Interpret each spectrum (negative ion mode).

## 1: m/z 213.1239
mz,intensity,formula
68.0142,1,C3H2NO-
68.0501,1,C4H6N-
80.9651,3,
83.9307,1,
111.0197,8,C4H3N2O2-
113.0353,3,C4H5N2O2-
114.0560,1,C5H8NO2-
116.0714,5,C5H10NO2-
126.0559,2,C6H8NO2-
128.0352,1,C5H6NO3-
137.9945,1,
141.1031,1,C7H13N2O-
142.0871,1,C7H12NO2-
151.0508,3,C7H7N2O2-
152.0716,2,C8H10NO2-
167.1191,1,C9H15N2O-
169.0979,4,C8H13N2O2-
169.1343,18,C9H17N2O-
170.0208,2,
180.9999,4,
196.0607,2,
213.1239,100,C10H17N2O3- (precursor)
What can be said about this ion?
The ion is C10H17N2O3-. Eluted at 1.1 min. Collision energy 30.

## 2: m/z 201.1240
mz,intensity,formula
72.0454,2,C3H6NO-
80.9651,2,
82.0660,2,C5H8N-
88.0402,48,C3H6NO2-
114.0559,1,
115.0872,2,
129.1031,2,C6H13N2O-
130.0874,3,C6H12NO2-
157.1343,19,C8H17N2O-
201.1241,100,C9H17N2O3- (precursor)
Best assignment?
The ion is C9H17N2O3-. Eluted at 1.1 min. Collision energy 30.

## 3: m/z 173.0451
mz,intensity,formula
57.0348,3,
59.0138,59,C2H3O2-
67.0552,67,C5H7-
69.0345,4,C4H5O-
73.0293,4,C3H5O2-
73.0407,4,
83.0504,4,C5H7O-
85.0296,4,C4H5O2-
85.0656,5,C5H9O-
111.0082,15,C5H3O3-
111.0450,80,C6H7O2-
111.0817,6,
113.0243,41,C5H5O3-
116.0714,29,
128.8779,55,
129.0556,100,C6H9O3-
129.1031,36,
131.0824,21,
137.0244,15,C7H5O3-
154.9992,4,
155.0347,60,C7H7O4-
173.0450,68,C7H9O5- (precursor)
Identity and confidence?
The ion is C7H9O5-. Eluted at 1.1 min. Collision energy 30.

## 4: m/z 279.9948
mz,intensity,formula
80.9647,2,
200.0019,100,C7H6NO4S-
279.9952,31,C8H10NO6S2- (precursor)
Annotation?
Ion C8H10NO6S2-, likely [M-H]- of C8H11NO6S2; structure open. Eluted at 1.2 min. Collision energy 30.

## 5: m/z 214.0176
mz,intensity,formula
80.9651,100,HO3S-
116.0715,4,
169.1339,11,
170.1378,6,
214.0174,11,C8H8NO4S- (precursor)
Annotation?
Ion C8H8NO4S-, likely [M-H]- of C8H9NO4S; structure open. Eluted at 1.2 min. Collision energy 30.

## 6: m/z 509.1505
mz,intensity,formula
59.0138,33,C2H3O2-
71.0138,31,C3H3O2-
89.0243,100,C3H5O3-
101.0243,58,C4H5O3-
106.9479,9,
113.0240,23,C5H5O3-
119.0346,69,C4H7O4-
125.0243,35,C6H5O3-
127.9046,10,
131.0347,11,C5H7O4-
143.0349,13,C6H7O4-
161.0453,23,C6H9O5-
179.0560,31,C6H11O6-
221.0656,33,C8H13O7-
232.7912,9,
263.0777,20,
323.0974,36,C12H19O10-
339.3701,11,
What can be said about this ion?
Level 3: related to the [M+CH3COO]- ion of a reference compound, Cc1occc(=O)c1OC1OC(COC2OCC(O)(CO)C2O)C(O)C(O)C1O, with +CH2O (+30.0106 Da). That gives C18H26O13 ([M+CH3COO]-). The scaffold is a hypothesis. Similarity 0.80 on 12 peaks. Eluted at 1.2 min. Collision energy 30.

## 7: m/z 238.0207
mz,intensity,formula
58.9960,24,C2H3S-
120.0122,100,C3H6NO2S-
193.8994,2,
Identity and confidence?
Ion C7H12NO4S2-, likely [M-H]- of C7H13NO4S2; structure open. Eluted at 1.2 min. Collision energy 30.
Candidates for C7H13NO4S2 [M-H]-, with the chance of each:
- CSC(CC(=O)O)SCC(N)C(=O)O (in silico) (0.13)
- NC(CSCSCCC(=O)O)C(=O)O (in silico) (0.06)
- COC(=O)CCSSCC(N)C(=O)O (in silico) (0.03)
- other (0.78)

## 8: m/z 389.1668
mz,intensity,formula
63.0474,3,
67.0288,3,
74.0249,6,C2H4NO2-
96.9601,4,
116.9062,3,
153.0274,3,
253.0820,10,C11H13N2O5-
266.1135,27,C12H16N3O4-
270.0427,3,
292.1303,8,C14H18N3O4-
310.1034,100,C13H16N3O6-
310.1475,6,
327.1305,7,C13H19N4O6-
354.1293,32,C15H20N3O7-
371.1564,11,C15H23N4O7-
What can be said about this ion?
Ion C15H25N4O8-, likely [M-H]- of C15H26N4O8; structure open. Eluted at 1.2 min. Collision energy 30.

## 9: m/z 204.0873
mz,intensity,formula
57.0344,2,C3H5O-
71.0137,23,C3H3O2-
79.9572,5,
80.9652,7,
88.0402,73,C3H6NO2-
102.0556,5,C4H8NO2-
116.0352,2,C4H6NO3-
125.0242,4,
129.9354,4,
132.0663,100,C5H10NO3-
143.0707,4,
145.0508,3,
160.0880,4,
176.8973,3,
187.0613,2,
204.0874,43,C8H14NO5- (precursor)
What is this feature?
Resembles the [M-H]- spectrum of pantothenic acid (CC(C)(CO)C(O)C(=O)NCCC(=O)O, m/z 218.1034); the precursor differs by -CH2. Formula C8H15NO5, [M-H]-. Treat the relationship as a lead only. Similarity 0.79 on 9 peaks. Eluted at 1.2 min. Collision energy 30.

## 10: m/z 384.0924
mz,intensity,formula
96.9596,4,
160.0406,18,C9H6NO2-
162.0193,72,
175.0663,4,
178.0508,12,C9H8NO3-
215.9257,4,
222.0403,100,C10H8NO5-
264.0508,17,C12H10NO6-
294.0605,6,C13H12NO7-
355.4196,5,
Identity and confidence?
Ion C16H18NO10-, likely [M-H]- of C16H19NO10; structure open. Eluted at 1.2 min. Collision energy 30.
Candidates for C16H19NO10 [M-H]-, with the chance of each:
- Zeanoside C, O=C(O)CC1(O)C(=O)Nc2c(OC3OC(CO)C(O)C(O)C3O)cccc21 (0.24)
- O=C(O)CC1(O)C(=O)Nc2ccc(OC3OC(CO)C(O)C(O)C3O)cc21 (0.09)
- other (0.67)

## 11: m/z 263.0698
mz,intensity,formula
89.9286,10,
110.0244,27,C5H4NO2-
113.0350,17,C4H5N2O2-
116.0170,20,C4H6NOS-
148.0438,100,C5H10NO2S-
153.0664,19,C7H9N2O2-
159.0587,81,C6H11N2OS-
177.9200,12,
183.0600,19,C8H11N2OS-
201.0702,50,C8H13N2O2S-
217.9886,13,
228.0331,57,C9H10NO4S-
237.1026,13,
245.0591,99,C9H13N2O4S-
Annotation?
Ion C9H15N2O5S-, likely [M-H]- of C9H16N2O5S; structure open. Eluted at 1.2 min. Collision energy 30.
Candidates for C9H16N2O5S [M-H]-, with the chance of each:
- Asp-Met, CSCCC(NC(=O)C(N)CC(=O)O)C(=O)O (0.48)
- other (0.52)

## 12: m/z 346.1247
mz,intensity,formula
113.0355,4,
115.0511,33,C4H7N2O2-
116.0712,2,
124.0401,10,C6H6NO2-
129.0668,3,
131.0462,7,C4H7N2O3-
154.0143,3,
159.0779,10,C6H11N2O3-
168.0298,100,C7H6NO4-
185.0563,6,C7H9N2O4-
196.0616,14,C9H10NO4-
214.0693,4,
254.0860,3,
279.7661,2,
284.0886,4,C11H14N3O6-
284.1264,3,
308.9742,10,
309.9772,10,
310.9689,11,
328.1141,3,
What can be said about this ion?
Ion C13H20N3O8-, likely [M-H]- of C13H21N3O8; structure open. Eluted at 1.2 min. Collision energy 30.
Candidates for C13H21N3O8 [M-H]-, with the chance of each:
- CC(=O)NC(C(=O)NC(CC(=O)O)C(=O)NC(C)C(=O)O)C(C)O (in silico) (0.20)
- other (0.80)

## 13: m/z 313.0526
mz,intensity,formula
80.9651,18,HO3S-
112.9371,22,HO3S2-
114.0559,8,C5H8NO2-
126.1584,5,
155.1190,33,C8H15N2O-
169.9965,5,
170.0151,5,
187.0908,44,C8H15N2OS-
231.0793,25,
233.0957,100,C9H17N2O3S-
249.0913,14,C9H17N2O4S-
285.0556,6,
313.0519,67,C9H17N2O6S2- (precursor)
What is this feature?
Ion C9H17N2O6S2-, likely [M-H]- of C9H18N2O6S2; structure open. Likely class: Carboxylic acids and derivatives. Eluted at 1.2 min. Collision energy 30.

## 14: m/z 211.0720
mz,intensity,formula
80.9652,22,
165.0224,4,
167.0824,100,C8H11N2O2-
198.8831,4,
211.0722,83,C9H11N2O4- (precursor)
Best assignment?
Ion C9H11N2O4-, likely [M-H]- of C9H12N2O4; structure open. Eluted at 1.3 min. Collision energy 30.

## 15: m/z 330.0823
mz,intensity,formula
103.1259,7,
122.0246,100,C6H4NO2-
136.0402,37,C7H6NO2-
239.9708,7,
What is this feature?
The ion is C13H16NO9-. Eluted at 1.3 min. Collision energy 30.

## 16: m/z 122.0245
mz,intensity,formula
71.0986,2,
78.0347,8,C5H4N-
94.0292,10,C5H4NO-
95.0136,5,C5H3O2-
122.0242,100,C6H4NO2- (precursor)
Identity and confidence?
Ion C6H4NO2-, likely [M-H]- of C6H5NO2; structure open. Eluted at 1.3 min. Collision energy 30.
Candidates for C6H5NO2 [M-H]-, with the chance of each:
- O=C1C=CC(=NO)C=C1 (0.19)
- 2-hydroxy-4-iminocyclohexa-2,5-dien-1-one, N=C1C=CC(=O)C(O)=C1 (0.09)
- nicotinic acid, O=C(O)c1cccnc1 (0.06)
- 5-iminocyclohex-2-ene-1,4-dione, N=C1CC(=O)C=CC1=O (0.03)
- other (0.63)

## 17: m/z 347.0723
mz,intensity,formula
61.9883,100,
115.0505,14,C4H7N2O2-
128.0349,7,C5H6NO3-
138.0322,13,C7H6O3-•
139.0400,7,C7H7O3-
168.0298,24,C7H6NO4-
169.0342,11,
213.9148,7,
What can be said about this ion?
The ion is best explained as C12H15N2O10-. Eluted at 1.3 min. Collision energy 30.

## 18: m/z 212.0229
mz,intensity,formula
80.9650,100,HO3S-
93.1007,6,
112.9374,6,
136.9914,7,C3H5O4S-
152.0151,33,
165.0230,16,
212.0231,89,C5H10NO6S- (precursor)
Annotation?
Ion C5H10NO6S-, likely [M-H]- of C5H11NO6S; structure open. Eluted at 1.3 min. Collision energy 30.

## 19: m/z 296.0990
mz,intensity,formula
59.0138,2,
75.9008,1,
150.0417,43,C5H4N5O-
164.0575,4,C6H6N5O-
206.0678,5,C8H8N5O2-
296.0995,100,C11H14N5O5- (precursor)
Which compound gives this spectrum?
Ion C11H14N5O5-, likely [M-H]- of C11H15N5O5; structure open. Eluted at 1.4 min. Collision energy 30.
Candidates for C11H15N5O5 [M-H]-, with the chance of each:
- 2-O-Methylguanosine, COC1C(O)C(CO)OC1n1cnc2c(=O)[nH]c(N)nc21 (0.30)
- COC1C(CO)OC(N2CN=C3C(=O)N=C(N)N=C32)C1O (0.04)
- other (0.66)

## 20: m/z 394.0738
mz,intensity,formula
80.9650,7,HO3S-
95.1216,4,
96.9602,4,HO4S-
109.8850,3,
112.9370,78,HO3S2-
114.0558,65,C5H8NO2-
168.9432,3,
199.0543,10,C8H11N2O2S-
236.1391,4,C12H18N3O2-
279.0109,37,C8H11N2O5S2-
280.1299,71,C13H18N3O4-
314.1171,100,C13H20N3O4S-
350.0825,13,
394.0736,88,C13H20N3O7S2- (precursor)
Which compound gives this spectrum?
The ion is C13H20N3O7S2-. Eluted at 1.4 min. Collision energy 30.

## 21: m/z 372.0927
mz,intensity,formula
59.0140,3,
71.0137,3,
75.0087,5,C2H3O3-
85.0296,4,C4H5O2-
99.0083,3,
99.1307,2,
113.0241,15,C5H5O3-
117.0189,3,
122.0245,44,C6H4NO2-
128.0354,5,C5H6NO3-
231.0507,6,C9H11O7-
249.0611,100,C9H13O8-
372.0924,7,C15H18NO10- (precursor)
Identity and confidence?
The ion is C15H18NO10-. Eluted at 1.4 min. Collision energy 30.

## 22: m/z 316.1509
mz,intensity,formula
80.9651,5,
88.0403,34,C3H6NO2-
104.9697,6,
114.0561,11,C5H8NO2-
126.8687,5,
126.8804,10,
128.0350,17,C5H6NO3-
145.0615,8,C5H9N2O3-
146.0454,8,C5H8NO4-
165.1035,12,C9H13N2O-
170.8707,13,
183.1140,22,C9H15N2O2-
187.1087,36,C8H15N2O3-
209.0927,100,C10H13N2O3-
215.9973,11,
227.1034,29,C10H15N2O4-
234.0093,9,
254.1507,10,C12H20N3O3-
280.1050,6,
298.1400,40,C13H20N3O5-
316.1500,90,C13H22N3O6- (precursor)
Best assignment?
Ion C13H22N3O6-, likely [M-H]- of C13H23N3O6; structure open. Eluted at 1.4 min. Collision energy 30.
Candidates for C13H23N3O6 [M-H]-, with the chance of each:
- Glu-Val-Ala, CC(NC(=O)C(NC(=O)C(N)CCC(=O)O)C(C)C)C(=O)O (0.34)
- other (0.66)

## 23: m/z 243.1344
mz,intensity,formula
82.0746,3,
87.0085,21,C3H3O3-
130.0506,47,C5H8NO3-
143.1185,50,C7H15N2O-
171.1138,56,C8H15N2O2-
181.1342,55,C10H17N2O-
243.1343,100,C11H19N2O4- (precursor)
Best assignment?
Ion C11H19N2O4-, likely [M-H]- of C11H20N2O4; structure open. Eluted at 1.4 min. Collision energy 30.
Candidates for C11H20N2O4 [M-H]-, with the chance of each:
- CC(C)CC(N)C(=O)N1CC(O)CC1C(=O)O (0.30)
- isoleucyl-hydroxyproline, CCC(C)C(N)C(=O)N1CC(O)CC1C(=O)O (0.24)
- other (0.46)

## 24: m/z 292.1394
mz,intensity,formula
59.0138,18,C2H3O2-
61.9881,5,
73.0297,6,C3H5O2-
84.0454,4,
89.0243,17,C3H5O3-
101.0241,4,
103.0995,4,
109.0293,5,C6H5O2-
110.0973,27,C7H12N-
110.9478,4,
127.0519,5,
127.8709,5,
130.0871,13,C6H12NO2-
140.1082,7,C8H14NO-
152.1077,40,C9H14NO-
156.0776,4,
162.8379,4,
170.1181,7,C9H16NO2-
172.0975,100,C8H14NO3-
194.1172,5,
274.1191,10,
Which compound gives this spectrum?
The ion is C12H22NO7-. Eluted at 1.4 min. Collision energy 30.

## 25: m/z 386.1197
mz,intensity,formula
128.0351,100,C5H6NO3-
195.0766,3,
239.0667,47,C10H11N2O5-
386.1185,3,C15H20N3O9- (precursor)
What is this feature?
The ion is C15H20N3O9-. Eluted at 1.5 min. Collision energy 30.

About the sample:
Organism: Mus musculus
Mass spectrometer: Thermo Orbitrap Exploris 120
Preparation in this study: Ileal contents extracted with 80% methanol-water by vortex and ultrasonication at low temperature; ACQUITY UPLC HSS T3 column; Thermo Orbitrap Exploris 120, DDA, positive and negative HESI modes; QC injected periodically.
Treatment: sodium fluoride (gavage)
Extract: 80% methanol-water
Time: 8 weeks
Strain: C57BL/6J
Dose: 24 mg/kg
Material: ileal contents
Dataset: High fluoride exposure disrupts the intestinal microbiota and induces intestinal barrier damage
